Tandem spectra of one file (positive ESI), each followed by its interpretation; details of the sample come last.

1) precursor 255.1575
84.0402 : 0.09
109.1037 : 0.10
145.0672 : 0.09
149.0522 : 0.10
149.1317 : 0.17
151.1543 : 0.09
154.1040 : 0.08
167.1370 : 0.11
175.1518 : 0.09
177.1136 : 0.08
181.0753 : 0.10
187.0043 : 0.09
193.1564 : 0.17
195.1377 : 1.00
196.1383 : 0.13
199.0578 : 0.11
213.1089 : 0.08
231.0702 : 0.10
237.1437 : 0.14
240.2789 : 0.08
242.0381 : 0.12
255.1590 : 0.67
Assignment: Composition C12H24NaO4+; not identified further. (p = 0.97). RT = 4.3 min.
Peak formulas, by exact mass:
  149.1317 C11H17+
  177.1136 C8H17O4+ loss of C4H7Na
  193.1564 C11H22NaO+ loss of CH2O3
  195.1377 C12H19O2+ loss of H5NaO2
  213.1089 C9H18NaO4+ loss of C3H6
  255.1590 precursor

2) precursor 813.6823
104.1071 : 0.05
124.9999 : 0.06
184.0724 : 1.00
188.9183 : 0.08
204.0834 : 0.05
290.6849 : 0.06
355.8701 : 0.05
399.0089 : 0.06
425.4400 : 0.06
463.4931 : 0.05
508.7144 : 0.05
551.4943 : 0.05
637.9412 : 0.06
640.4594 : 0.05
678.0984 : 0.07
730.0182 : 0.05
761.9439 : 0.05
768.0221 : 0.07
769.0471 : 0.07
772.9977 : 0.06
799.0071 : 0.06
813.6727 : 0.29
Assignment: sphingomyelin; SM 42:2;O2; C47H93N2O6P; [M+H]+. Sum composition; the individual chains are not resolved. RT = 5.8 min.
Peak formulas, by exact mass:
  104.1071 C5H14NO+
  124.9999 C2H6O4P+
  184.0724 C5H15NO4P+

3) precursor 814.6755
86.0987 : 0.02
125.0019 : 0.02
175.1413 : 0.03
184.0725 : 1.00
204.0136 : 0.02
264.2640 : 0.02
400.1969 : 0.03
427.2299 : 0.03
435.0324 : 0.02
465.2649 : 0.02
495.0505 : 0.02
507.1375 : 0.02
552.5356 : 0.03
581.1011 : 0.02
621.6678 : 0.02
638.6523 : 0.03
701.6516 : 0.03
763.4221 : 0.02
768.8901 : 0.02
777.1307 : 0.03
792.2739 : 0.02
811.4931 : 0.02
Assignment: No annotation. RT = 6.1 min

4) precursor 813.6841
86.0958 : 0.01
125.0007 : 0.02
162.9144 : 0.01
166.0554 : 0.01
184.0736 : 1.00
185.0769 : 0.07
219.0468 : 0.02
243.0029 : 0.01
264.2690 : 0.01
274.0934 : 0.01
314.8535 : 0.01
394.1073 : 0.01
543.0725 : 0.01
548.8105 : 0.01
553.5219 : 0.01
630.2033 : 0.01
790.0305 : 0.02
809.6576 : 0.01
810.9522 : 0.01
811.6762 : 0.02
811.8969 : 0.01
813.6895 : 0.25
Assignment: [M+H]+ of SM 42:2;O2, C47H93N2O6P (rule-based lipid annotation). RT = 6.6 min.
Peak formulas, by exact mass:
  184.0736 C5H15NO4P+
  813.6895 precursor

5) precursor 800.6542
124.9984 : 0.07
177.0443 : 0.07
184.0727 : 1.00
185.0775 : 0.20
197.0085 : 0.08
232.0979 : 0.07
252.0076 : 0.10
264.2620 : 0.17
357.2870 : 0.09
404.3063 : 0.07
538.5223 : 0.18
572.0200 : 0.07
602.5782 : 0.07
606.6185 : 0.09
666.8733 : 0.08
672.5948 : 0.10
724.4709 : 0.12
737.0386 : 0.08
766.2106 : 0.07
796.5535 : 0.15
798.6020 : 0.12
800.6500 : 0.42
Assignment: ether phosphatidylcholine; PC O-38:2; C46H90NO7P; [M+H]+. Only the total of carbons and double bonds is known. RT = 6.6 min.
Peak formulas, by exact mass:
  184.0727 C5H15NO4P+
  232.0979 C13H14NO3+
  538.5223 C34H68NO3+
  606.6185 C40H80NO2+
  672.5948 C43H78NO4+
  800.6500 precursor

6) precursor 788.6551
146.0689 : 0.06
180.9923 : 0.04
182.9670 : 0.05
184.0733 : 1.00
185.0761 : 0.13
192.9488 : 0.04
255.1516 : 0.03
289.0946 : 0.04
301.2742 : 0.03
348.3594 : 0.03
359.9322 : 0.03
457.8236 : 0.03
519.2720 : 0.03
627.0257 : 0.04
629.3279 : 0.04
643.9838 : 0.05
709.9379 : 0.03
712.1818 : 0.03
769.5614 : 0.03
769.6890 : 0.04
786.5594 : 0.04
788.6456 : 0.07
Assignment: ether phosphatidylcholine; PC O-37:1; C45H90NO7P; [M+H]+. Only the total of carbons and double bonds is known. RT = 6.9 min.
Peak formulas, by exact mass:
  184.0733 C5H15NO4P+
  788.6456 precursor

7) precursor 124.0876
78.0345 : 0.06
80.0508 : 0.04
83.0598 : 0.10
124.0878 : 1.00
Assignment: Composition C6H10N3+; not identified further. (p = 0.99). RT = 7.2 min.
Peak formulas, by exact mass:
  78.0345 C5H4N+ loss of CH6N2
  80.0508 C5H6N+ loss of CH4N2
  83.0598 C4H7N2+ loss of C2H3N
  124.0878 precursor

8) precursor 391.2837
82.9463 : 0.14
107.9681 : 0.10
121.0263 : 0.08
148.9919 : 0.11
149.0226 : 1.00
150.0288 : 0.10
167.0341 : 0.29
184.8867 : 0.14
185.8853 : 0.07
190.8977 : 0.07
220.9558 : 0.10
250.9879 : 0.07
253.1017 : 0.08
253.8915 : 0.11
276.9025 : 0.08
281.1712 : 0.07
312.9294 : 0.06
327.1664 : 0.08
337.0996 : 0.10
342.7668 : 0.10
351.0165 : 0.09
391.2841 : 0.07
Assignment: C24H39O4+; most likely C24H38O4 as [M+H]+. No structure assigned. Class: Benzene and substituted derivatives. (p = 0.93). RT = 8.2 min.
Peak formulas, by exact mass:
  149.0226 C8H5O3+
  167.0341 C8H7O4+
  391.2841 precursor

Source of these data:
MS platform: impact
Run details: method: C18 reverse phase, ESI positive, Maxis Impact HD; run type: blank
Data set: Malawi Legume Study
Tags: Stool, metabolomics
